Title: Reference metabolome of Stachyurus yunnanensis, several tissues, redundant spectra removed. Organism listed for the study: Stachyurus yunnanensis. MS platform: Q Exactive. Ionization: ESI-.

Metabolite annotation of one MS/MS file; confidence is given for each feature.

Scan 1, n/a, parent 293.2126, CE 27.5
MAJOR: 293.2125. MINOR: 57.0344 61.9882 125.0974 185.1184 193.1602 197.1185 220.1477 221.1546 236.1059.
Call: The ion is C18H29O3-.
Peak formulas, by exact mass: 57.0344 = C3H5O- | 125.0974 = C8H13O- | 185.1184 = C10H17O3- | 193.1602 = C13H21O- | 197.1185 = C11H17O3- (loss of C7H12) | 220.1477 = C14H20O2-• | 221.1546 = C14H21O2- (loss of C4H8O) | 293.2125 = C18H29O3- precursor

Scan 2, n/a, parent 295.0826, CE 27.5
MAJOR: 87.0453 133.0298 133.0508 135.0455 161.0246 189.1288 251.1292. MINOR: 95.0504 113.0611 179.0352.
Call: The ion is C14H15O7-. Likely class: Cinnamic acids and derivatives.
Peak formulas, by exact mass: 87.0453 = C4H7O2- | 95.0504 = C6H7O- | 113.0611 = C6H9O2- | 133.0298 = C8H5O2- | 133.0508 = C5H9O4- | 135.0455 = C8H7O2- | 161.0246 = C9H5O3- | 179.0352 = C9H7O4-

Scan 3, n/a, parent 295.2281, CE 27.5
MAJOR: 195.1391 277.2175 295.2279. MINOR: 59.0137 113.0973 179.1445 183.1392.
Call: The ion is C18H31O3-.
Peak formulas, by exact mass: 59.0137 = C2H3O2- | 113.0973 = C7H13O- | 179.1445 = C12H19O- | 183.1392 = C11H19O2- | 195.1391 = C12H19O2- | 277.2175 = C18H29O2- (loss of H2O) | 295.2279 = C18H31O3- precursor

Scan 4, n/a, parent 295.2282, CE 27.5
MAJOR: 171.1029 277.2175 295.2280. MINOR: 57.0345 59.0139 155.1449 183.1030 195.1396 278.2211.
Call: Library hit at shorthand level: FA 18:2;O | C18H32O3 | [M-H]-. The places of the oxygens and of any double bond are not determined.
Peak formulas, by exact mass: 59.0139 = C2H3O2- | 171.1029 = C9H15O3- | 277.2175 = C18H29O2- (loss of H2O) | 295.2280 = C18H31O3- precursor

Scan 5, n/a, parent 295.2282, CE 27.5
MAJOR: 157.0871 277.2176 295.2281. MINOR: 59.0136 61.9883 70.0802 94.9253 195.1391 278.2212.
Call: The ion is C18H31O3-.
Peak formulas, by exact mass: 59.0136 = C2H3O2- | 157.0871 = C8H13O3- | 195.1391 = C12H19O2- | 277.2176 = C18H29O2- (loss of H2O) | 295.2281 = C18H31O3- precursor

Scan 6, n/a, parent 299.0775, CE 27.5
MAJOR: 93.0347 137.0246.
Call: C13H15O8-; most likely C13H16O8 as [M-H]-. No structure assigned. Likely class: Organooxygen compounds.
Ranked candidates for C13H16O8 [M-H]-: Benzoic acid + 1O, O-Hex, O=C(O)c1ccc(OC2OC(CO)C(O)C(O)C2O)cc1: 15% | not listed: 85%
Peak formulas, by exact mass: 93.0347 = C6H5O- | 137.0246 = C7H5O3-

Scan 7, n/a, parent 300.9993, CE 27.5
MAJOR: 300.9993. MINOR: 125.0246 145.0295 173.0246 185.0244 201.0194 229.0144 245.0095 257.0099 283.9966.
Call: [M-H]- of Ellagic acid (C14H6O8); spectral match. c1c(O)c(O)c2oc(=O)c3cc(O)c(O)c4oc(=O)c1c2c43

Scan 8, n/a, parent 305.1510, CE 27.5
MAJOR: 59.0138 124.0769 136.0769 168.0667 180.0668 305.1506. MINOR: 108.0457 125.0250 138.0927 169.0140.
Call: The ion is C16H21N2O4-.
Peak formulas, by exact mass: 59.0138 = C2H3O2- | 108.0457 = C6H6NO- | 124.0769 = C7H10NO- | 125.0250 = C6H5O3- | 136.0769 = C8H10NO- | 138.0927 = C8H12NO- | 168.0667 = C8H10NO3- | 180.0668 = C9H10NO3- | 305.1506 = C16H21N2O4- precursor

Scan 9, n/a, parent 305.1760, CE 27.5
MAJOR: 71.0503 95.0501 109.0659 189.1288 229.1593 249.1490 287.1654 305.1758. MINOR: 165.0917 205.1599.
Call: C18H25O4-; most likely C18H26O4 as [M-H]-. No structure assigned.
Ranked candidates for C18H26O4 [M-H]-: CCC(O)C=CC1C(=O)C=CC1CC=CCCCCC(=O)O: 9% | CCC(=O)C=CC1=C(CCCCCCCC(=O)O)C(=O)CC1 (in silico): 5% | not listed: 86%
Peak formulas, by exact mass: 71.0503 = C4H7O- | 95.0501 = C6H7O- | 109.0659 = C7H9O- | 165.0917 = C10H13O2- | 189.1288 = C13H17O- | 205.1599 = C14H21O- | 229.1593 = C16H21O- (loss of C2H4O3) | 249.1490 = C15H21O3- (loss of C3H4O) | 287.1654 = C18H23O3- (loss of H2O) | 305.1758 = C18H25O4- precursor

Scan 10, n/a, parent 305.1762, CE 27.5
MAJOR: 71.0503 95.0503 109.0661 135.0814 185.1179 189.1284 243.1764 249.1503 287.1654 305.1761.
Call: C18H25O4-; most likely C18H26O4 as [M-H]-. No structure assigned.
Ranked candidates for C18H26O4 [M-H]-: CCC(O)C=CC1C(=O)C=CC1CC=CCCCCC(=O)O: 9% | CCC(=O)C=CC1=C(CCCCCCCC(=O)O)C(=O)CC1 (in silico): 5% | not listed: 86%
Peak formulas, by exact mass: 71.0503 = C4H7O- | 95.0503 = C6H7O- | 109.0661 = C7H9O- | 135.0814 = C9H11O- | 185.1179 = C10H17O3- | 189.1284 = C13H17O- | 243.1764 = C17H23O- (loss of CH2O3) | 249.1503 = C15H21O3- (loss of C3H4O) | 287.1654 = C18H23O3- (loss of H2O) | 305.1761 = C18H25O4- precursor

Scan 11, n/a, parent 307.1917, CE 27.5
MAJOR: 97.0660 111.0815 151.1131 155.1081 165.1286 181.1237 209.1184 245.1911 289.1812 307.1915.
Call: C18H27O4-; most likely C18H28O4 as [M-H]-. No structure assigned.
Peak formulas, by exact mass: 97.0660 = C6H9O- | 111.0815 = C7H11O- | 151.1131 = C10H15O- | 155.1081 = C9H15O2- | 165.1286 = C11H17O- | 181.1237 = C11H17O2- | 209.1184 = C12H17O3- (loss of C6H10O) | 245.1911 = C17H25O- (loss of CH2O3) | 289.1812 = C18H25O3- (loss of H2O) | 307.1915 = C18H27O4- precursor

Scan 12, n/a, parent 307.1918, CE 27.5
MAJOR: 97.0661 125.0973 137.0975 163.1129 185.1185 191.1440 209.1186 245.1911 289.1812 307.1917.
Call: C18H27O4-; most likely C18H28O4 as [M-H]-. No structure assigned.
Peak formulas, by exact mass: 97.0661 = C6H9O- | 125.0973 = C8H13O- | 137.0975 = C9H13O- | 163.1129 = C11H15O- | 185.1185 = C10H17O3- | 191.1440 = C13H19O- | 209.1186 = C12H17O3- (loss of C6H10O) | 245.1911 = C17H25O- (loss of CH2O3) | 289.1812 = C18H25O3- (loss of H2O) | 307.1917 = C18H27O4- precursor

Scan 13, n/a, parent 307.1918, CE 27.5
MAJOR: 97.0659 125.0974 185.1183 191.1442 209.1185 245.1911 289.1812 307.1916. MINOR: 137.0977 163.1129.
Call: C18H27O4-; most likely C18H28O4 as [M-H]-. No structure assigned.
Peak formulas, by exact mass: 97.0659 = C6H9O- | 125.0974 = C8H13O- | 137.0977 = C9H13O- | 163.1129 = C11H15O- | 185.1183 = C10H17O3- | 191.1442 = C13H19O- | 209.1185 = C12H17O3- (loss of C6H10O) | 245.1911 = C17H25O- (loss of CH2O3) | 289.1812 = C18H25O3- (loss of H2O) | 307.1916 = C18H27O4- precursor

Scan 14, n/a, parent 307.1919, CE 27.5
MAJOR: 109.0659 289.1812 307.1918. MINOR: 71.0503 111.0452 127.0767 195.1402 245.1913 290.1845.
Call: C18H27O4-; most likely C18H28O4 as [M-H]-. No structure assigned.
Ranked candidates for C18H28O4 [M-H]-: 8-[2-oxo-5-[(E)-3-oxopent-1-enyl]cyclopentyl]octanoic acid, CCC(=O)C=CC1CCC(=O)C1CCCCCCCC(=O)O: 22% | not listed: 78%
Peak formulas, by exact mass: 71.0503 = C4H7O- | 109.0659 = C7H9O- | 111.0452 = C6H7O2- | 127.0767 = C7H11O2- | 195.1402 = C12H19O2- | 245.1913 = C17H25O- (loss of CH2O3) | 289.1812 = C18H25O3- (loss of H2O) | 307.1918 = C18H27O4- precursor

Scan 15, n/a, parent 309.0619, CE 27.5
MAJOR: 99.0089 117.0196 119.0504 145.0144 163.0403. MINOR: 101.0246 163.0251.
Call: C14H13O8-; most likely C14H14O8 as [M-H]-. No structure assigned. Likely class: Cinnamic acids and derivatives.
Ranked candidates for C14H14O8 [M-H]-: O=C(C=Cc1ccc(O)cc1)OC(CC(O)C(=O)O)C(=O)O (in silico): 17% | not listed: 83%
Peak formulas, by exact mass: 99.0089 = C4H3O3- | 101.0246 = C4H5O3- | 117.0196 = C4H5O4- | 119.0504 = C8H7O- | 145.0144 = C5H5O5- | 163.0251 = C5H7O6- | 163.0403 = C9H7O3-

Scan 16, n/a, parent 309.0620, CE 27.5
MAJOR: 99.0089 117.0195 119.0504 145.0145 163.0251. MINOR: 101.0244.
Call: C14H13O8-; most likely C14H14O8 as [M-H]-. No structure assigned.
Ranked candidates for C14H14O8 [M-H]-: O=C(C=Cc1ccc(O)cc1)OC(CC(O)C(=O)O)C(=O)O (in silico): 17% | not listed: 83%
Peak formulas, by exact mass: 99.0089 = C4H3O3- | 101.0244 = C4H5O3- | 117.0195 = C4H5O4- | 119.0504 = C8H7O- | 145.0145 = C5H5O5- | 163.0251 = C5H7O6-

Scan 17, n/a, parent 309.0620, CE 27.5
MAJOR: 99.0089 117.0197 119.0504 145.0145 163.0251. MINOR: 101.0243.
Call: C14H13O8-; most likely C14H14O8 as [M-H]-. No structure assigned.
Ranked candidates for C14H14O8 [M-H]-: O=C(C=Cc1ccc(O)cc1)OC(CC(O)C(=O)O)C(=O)O (in silico): 17% | not listed: 83%
Peak formulas, by exact mass: 99.0089 = C4H3O3- | 101.0243 = C4H5O3- | 117.0197 = C4H5O4- | 119.0504 = C8H7O- | 145.0145 = C5H5O5- | 163.0251 = C5H7O6-

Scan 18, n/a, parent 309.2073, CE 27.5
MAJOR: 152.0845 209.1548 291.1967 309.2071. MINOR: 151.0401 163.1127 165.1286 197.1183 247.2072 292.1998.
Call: The ion is C18H29O4-.
Peak formulas, by exact mass: 151.0401 = C8H7O3- | 152.0845 = C9H12O2-• | 163.1127 = C11H15O- | 165.1286 = C11H17O- | 197.1183 = C11H17O3- | 209.1548 = C13H21O2- | 247.2072 = C17H27O- (loss of CH2O3) | 291.1967 = C18H27O3- (loss of H2O) | 309.2071 = C18H29O4- precursor

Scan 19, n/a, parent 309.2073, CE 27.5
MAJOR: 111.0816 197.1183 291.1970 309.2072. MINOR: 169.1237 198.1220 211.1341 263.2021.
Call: The ion is C18H29O4-.
Peak formulas, by exact mass: 111.0816 = C7H11O- | 169.1237 = C10H17O2- | 197.1183 = C11H17O3- | 211.1341 = C12H19O3- (loss of C6H10O) | 263.2021 = C17H27O2- (loss of CH2O2) | 291.1970 = C18H27O3- (loss of H2O) | 309.2072 = C18H29O4- precursor

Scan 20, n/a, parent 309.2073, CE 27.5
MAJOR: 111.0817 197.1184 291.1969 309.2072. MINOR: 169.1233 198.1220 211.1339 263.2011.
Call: The ion is C18H29O4-.
Peak formulas, by exact mass: 111.0817 = C7H11O- | 169.1233 = C10H17O2- | 197.1184 = C11H17O3- | 211.1339 = C12H19O3- (loss of C6H10O) | 263.2011 = C17H27O2- (loss of CH2O2) | 291.1969 = C18H27O3- (loss of H2O) | 309.2072 = C18H29O4- precursor

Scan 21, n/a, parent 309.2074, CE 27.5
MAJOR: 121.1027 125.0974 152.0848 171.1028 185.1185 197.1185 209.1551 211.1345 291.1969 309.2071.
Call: The ion is C18H29O4-.
Peak formulas, by exact mass: 121.1027 = C9H13- | 125.0974 = C8H13O- | 152.0848 = C9H12O2-• | 171.1028 = C9H15O3- | 185.1185 = C10H17O3- | 197.1185 = C11H17O3- | 209.1551 = C13H21O2- | 211.1345 = C12H19O3- (loss of C6H10O) | 291.1969 = C18H27O3- (loss of H2O) | 309.2071 = C18H29O4- precursor

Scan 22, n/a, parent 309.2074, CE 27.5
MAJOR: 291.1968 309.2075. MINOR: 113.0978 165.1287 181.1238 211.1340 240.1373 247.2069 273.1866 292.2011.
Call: The ion is C18H29O4-.
Peak formulas, by exact mass: 113.0978 = C7H13O- | 165.1287 = C11H17O- | 181.1238 = C11H17O2- | 211.1340 = C12H19O3- (loss of C6H10O) | 247.2069 = C17H27O- (loss of CH2O3) | 273.1866 = C18H25O2- (loss of 2 H2O) | 291.1968 = C18H27O3- (loss of H2O) | 309.2075 = C18H29O4- precursor

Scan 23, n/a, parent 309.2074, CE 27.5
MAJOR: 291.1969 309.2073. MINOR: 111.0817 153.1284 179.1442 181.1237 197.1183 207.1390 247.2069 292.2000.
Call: The ion is C18H29O4-.
Peak formulas, by exact mass: 111.0817 = C7H11O- | 153.1284 = C10H17O- | 179.1442 = C12H19O- | 181.1237 = C11H17O2- | 197.1183 = C11H17O3- | 207.1390 = C13H19O2- | 247.2069 = C17H27O- (loss of CH2O3) | 291.1969 = C18H27O3- (loss of H2O) | 309.2073 = C18H29O4- precursor

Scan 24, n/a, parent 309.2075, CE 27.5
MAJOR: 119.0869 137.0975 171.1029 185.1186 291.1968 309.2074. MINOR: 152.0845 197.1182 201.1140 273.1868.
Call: The ion is C18H29O4-.
Peak formulas, by exact mass: 119.0869 = C9H11- | 137.0975 = C9H13O- | 171.1029 = C9H15O3- | 185.1186 = C10H17O3- | 197.1182 = C11H17O3- | 201.1140 = C10H17O4- | 273.1868 = C18H25O2- (loss of 2 H2O) | 291.1968 = C18H27O3- (loss of H2O) | 309.2074 = C18H29O4- precursor

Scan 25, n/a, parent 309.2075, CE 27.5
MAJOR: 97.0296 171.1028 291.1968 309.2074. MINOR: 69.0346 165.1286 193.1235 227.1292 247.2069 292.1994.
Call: The ion is C18H29O4-.
Peak formulas, by exact mass: 69.0346 = C4H5O- | 97.0296 = C5H5O2- | 165.1286 = C11H17O- | 171.1028 = C9H15O3- | 193.1235 = C12H17O2- | 227.1292 = C12H19O4- (loss of C6H10) | 247.2069 = C17H27O- (loss of CH2O3) | 291.1968 = C18H27O3- (loss of H2O) | 309.2074 = C18H29O4- precursor

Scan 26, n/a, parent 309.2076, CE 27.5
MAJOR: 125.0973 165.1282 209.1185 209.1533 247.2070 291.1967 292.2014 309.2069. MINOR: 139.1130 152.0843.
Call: The ion is C18H29O4-.
Peak formulas, by exact mass: 125.0973 = C8H13O- | 139.1130 = C9H15O- | 165.1282 = C11H17O- | 209.1185 = C12H17O3- | 247.2070 = C17H27O- (loss of CH2O3) | 291.1967 = C18H27O3- (loss of H2O) | 309.2069 = C18H29O4- precursor

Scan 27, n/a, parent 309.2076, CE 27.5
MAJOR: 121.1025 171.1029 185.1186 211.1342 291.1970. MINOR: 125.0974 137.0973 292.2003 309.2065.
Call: The ion is C18H29O4-.
Peak formulas, by exact mass: 121.1025 = C9H13- | 125.0974 = C8H13O- | 137.0973 = C9H13O- | 171.1029 = C9H15O3- | 185.1186 = C10H17O3- | 211.1342 = C12H19O3- (loss of C6H10O) | 291.1970 = C18H27O3- (loss of H2O) | 309.2065 = C18H29O4- precursor

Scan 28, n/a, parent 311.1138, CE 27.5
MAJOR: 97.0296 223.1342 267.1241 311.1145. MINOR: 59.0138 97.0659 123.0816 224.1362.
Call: C15H19O7-; most likely C15H20O7 as [M-H]-. No structure assigned.
Peak formulas, by exact mass: 59.0138 = C2H3O2- | 97.0296 = C5H5O2- | 97.0659 = C6H9O- | 123.0816 = C8H11O- | 223.1342 = C13H19O3- (loss of C2O4) | 267.1241 = C14H19O5- (loss of CO2) | 311.1145 = C15H19O7- precursor

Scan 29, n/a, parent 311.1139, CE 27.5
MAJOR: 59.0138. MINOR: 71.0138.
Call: C15H19O7-; most likely C15H20O7 as [M-H]-. No structure assigned.
Ranked candidates for C15H20O7 [M-H]-: CC(=O)OCC1OC(OCc2ccccc2)C(O)C(O)C1O: 20% | not listed: 80%
Peak formulas, by exact mass: 59.0138 = C2H3O2- | 71.0138 = C3H3O2-

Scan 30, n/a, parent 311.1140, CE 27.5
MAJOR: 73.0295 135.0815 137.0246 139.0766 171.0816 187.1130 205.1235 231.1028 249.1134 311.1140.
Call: C15H19O7-; most likely C15H20O7 as [M-H]-. No structure assigned.
Peak formulas, by exact mass: 73.0295 = C3H5O2- | 135.0815 = C9H11O- | 137.0246 = C7H5O3- | 139.0766 = C8H11O2- | 171.0816 = C12H11O- | 187.1130 = C13H15O- | 205.1235 = C13H17O2- | 231.1028 = C14H15O3- (loss of CH4O4) | 249.1134 = C14H17O4- (loss of CH2O3) | 311.1140 = C15H19O7- precursor

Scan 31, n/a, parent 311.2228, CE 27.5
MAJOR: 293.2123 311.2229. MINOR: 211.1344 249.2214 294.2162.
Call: The ion is C18H31O4-. Likely class: Fatty Acyls.
Peak formulas, by exact mass: 211.1344 = C12H19O3- | 293.2123 = C18H29O3- (loss of H2O) | 311.2229 = C18H31O4- precursor

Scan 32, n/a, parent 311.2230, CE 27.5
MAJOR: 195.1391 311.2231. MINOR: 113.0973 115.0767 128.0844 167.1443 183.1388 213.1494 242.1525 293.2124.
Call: The ion is C18H31O4-. Likely class: Fatty Acyls.
Peak formulas, by exact mass: 113.0973 = C7H13O- | 115.0767 = C6H11O2- | 167.1443 = C11H19O- | 183.1388 = C11H19O2- | 195.1391 = C12H19O2- | 213.1494 = C12H21O3- (loss of C6H10O) | 293.2124 = C18H29O3- (loss of H2O) | 311.2231 = C18H31O4- precursor

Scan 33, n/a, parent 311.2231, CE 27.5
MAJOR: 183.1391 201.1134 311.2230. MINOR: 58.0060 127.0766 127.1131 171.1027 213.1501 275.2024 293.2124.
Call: The ion is C18H31O4-.
Peak formulas, by exact mass: 127.0766 = C7H11O2- | 127.1131 = C8H15O- | 171.1027 = C9H15O3- | 183.1391 = C11H19O2- | 201.1134 = C10H17O4- | 213.1501 = C12H21O3- (loss of C6H10O) | 275.2024 = C18H27O2- (loss of 2 H2O) | 293.2124 = C18H29O3- (loss of H2O) | 311.2230 = C18H31O4- precursor

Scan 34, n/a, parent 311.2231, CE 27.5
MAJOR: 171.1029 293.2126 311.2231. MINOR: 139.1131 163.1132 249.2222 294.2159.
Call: The ion is C18H31O4-. Likely class: Fatty Acyls.
Peak formulas, by exact mass: 139.1131 = C9H15O- | 163.1132 = C11H15O- | 171.1029 = C9H15O3- | 249.2222 = C17H29O- (loss of CH2O3) | 293.2126 = C18H29O3- (loss of H2O) | 311.2231 = C18H31O4- precursor

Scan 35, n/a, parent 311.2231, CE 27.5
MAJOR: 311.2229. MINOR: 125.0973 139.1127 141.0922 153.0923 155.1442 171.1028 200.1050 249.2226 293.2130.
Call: The ion is C18H31O4-.
Peak formulas, by exact mass: 125.0973 = C8H13O- | 139.1127 = C9H15O- | 141.0922 = C8H13O2- | 153.0923 = C9H13O2- | 155.1442 = C10H19O- | 171.1028 = C9H15O3- | 249.2226 = C17H29O- (loss of CH2O3) | 293.2130 = C18H29O3- (loss of H2O) | 311.2229 = C18H31O4- precursor

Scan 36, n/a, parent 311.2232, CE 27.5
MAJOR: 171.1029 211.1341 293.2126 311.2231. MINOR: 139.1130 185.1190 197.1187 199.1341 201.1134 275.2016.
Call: The ion is C18H31O4-.
Peak formulas, by exact mass: 139.1130 = C9H15O- | 171.1029 = C9H15O3- | 185.1190 = C10H17O3- | 197.1187 = C11H17O3- | 199.1341 = C11H19O3- | 201.1134 = C10H17O4- | 211.1341 = C12H19O3- | 275.2016 = C18H27O2- (loss of 2 H2O) | 293.2126 = C18H29O3- (loss of H2O) | 311.2231 = C18H31O4- precursor

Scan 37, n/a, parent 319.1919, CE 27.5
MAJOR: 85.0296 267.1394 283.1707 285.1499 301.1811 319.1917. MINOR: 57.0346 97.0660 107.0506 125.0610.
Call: C19H27O4-; most likely C19H28O4 as [M-H]-. No structure assigned.
Peak formulas, by exact mass: 57.0346 = C3H5O- | 85.0296 = C4H5O2- | 97.0660 = C6H9O- | 107.0506 = C7H7O- | 125.0610 = C7H9O2- | 267.1394 = C18H19O2- (loss of CH8O2) | 283.1707 = C19H23O2- (loss of 2 H2O) | 285.1499 = C18H21O3- (loss of CH6O) | 301.1811 = C19H25O3- (loss of H2O) | 319.1917 = C19H27O4- precursor

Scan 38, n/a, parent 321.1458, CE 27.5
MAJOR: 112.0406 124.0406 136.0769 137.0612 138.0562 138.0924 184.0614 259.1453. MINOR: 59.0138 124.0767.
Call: The ion is C16H21N2O5-.
Peak formulas, by exact mass: 59.0138 = C2H3O2- | 112.0406 = C5H6NO2- | 124.0406 = C6H6NO2- | 124.0767 = C7H10NO- | 136.0769 = C8H10NO- | 137.0612 = C8H9O2- | 138.0562 = C7H8NO2- | 138.0924 = C8H12NO- | 184.0614 = C8H10NO4- | 259.1453 = C15H19N2O2- (loss of CH2O3)
